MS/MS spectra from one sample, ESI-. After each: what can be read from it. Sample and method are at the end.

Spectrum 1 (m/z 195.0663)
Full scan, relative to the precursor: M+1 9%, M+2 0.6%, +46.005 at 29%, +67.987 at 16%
59.0135 13 C2H3O2-
71.0136 6 C3H3O2-
88.9452 6
89.0239 8 C3H5O3-
97.0848 5
101.0289 5
104.9287 50
107.0374 7
108.0406 12
123.0452 5 C7H7O2- loss of C3H4O2
132.9347 16
135.0447 32 C8H7O2- loss of C2H4O2
136.0526 100 C8H8O2-•
139.9464 5
151.0591 12
151.0763 22 C9H11O2- loss of CO2
177.8863 5
Identity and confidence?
Composition C10H11O4-; not identified further. (p = 1.00). Eluted at 7.7 min. Energy setting: 35.

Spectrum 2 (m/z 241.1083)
59.0136 7 C2H3O2-
65.9571 4
72.0330 3
91.9117 3
104.9538 3
114.0751 3
119.0501 5 C8H7O-
135.0448 18 C8H7O2-
136.0526 100 C8H8O2-•
149.0603 5 C9H9O2- loss of C3H8O3
150.8852 3
151.0761 28 C9H11O2- loss of C3H6O3
195.0660 65 C10H11O4- loss of C2H6O
200.8701 4
239.2834 4
What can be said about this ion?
Composition C12H17O5-; not identified further. (p = 0.99). Eluted at 7.7 min. Energy setting: 35.

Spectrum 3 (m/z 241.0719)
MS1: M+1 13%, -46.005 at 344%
84.8787 4
116.1441 5
135.0448 18 C8H7O2-
136.0526 100 C8H8O2-•
149.0604 6 C9H9O2- loss of C2H4O4
151.0763 29 C9H11O2- loss of C2H2O4
195.0658 73 C10H11O4- loss of CH2O2
Best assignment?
Composition C11H13O6-; not identified further. (p = 1.00). Eluted at 7.7 min. Energy setting: 35.

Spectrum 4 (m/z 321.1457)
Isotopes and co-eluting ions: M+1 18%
53.9498 4
61.9881 4
68.8857 4
98.1199 4
116.9282 13
122.0609 5 C7H8NO-
122.9009 4
124.0766 10 C7H10NO-
136.0765 100 C8H10NO-
137.0606 15 C8H9O2-
138.0558 13 C7H8NO2-
138.0916 4 C8H12NO-
156.1147 4
241.2933 4
259.1450 12 C15H19N2O2- loss of CH2O3
Best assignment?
Ion C16H21N2O5-, likely [M-H]- of C16H22N2O5; structure open. (p = 0.83). Eluted at 7.8 min. Energy setting: 35.

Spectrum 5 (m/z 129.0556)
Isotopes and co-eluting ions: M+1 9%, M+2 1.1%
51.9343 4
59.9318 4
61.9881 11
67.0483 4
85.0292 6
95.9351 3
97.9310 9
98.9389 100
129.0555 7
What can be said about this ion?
No confident match or formula. Eluted at 8.0 min. Energy setting: 35.

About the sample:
Source: Homo sapiens
Instrument: Thermo Fusion Tribrid Orbitrap
Material: colon biopsy
Treatment: before FMT-AID
Clinical group: ulcerative colitis
Sample metadata: chromatography: Reversed phase; ACQUITY UPLC CSH C18 (100 x 1 mm, 1.7 um); factor: Pre-FMT; sample source: Biopsy
Dataset: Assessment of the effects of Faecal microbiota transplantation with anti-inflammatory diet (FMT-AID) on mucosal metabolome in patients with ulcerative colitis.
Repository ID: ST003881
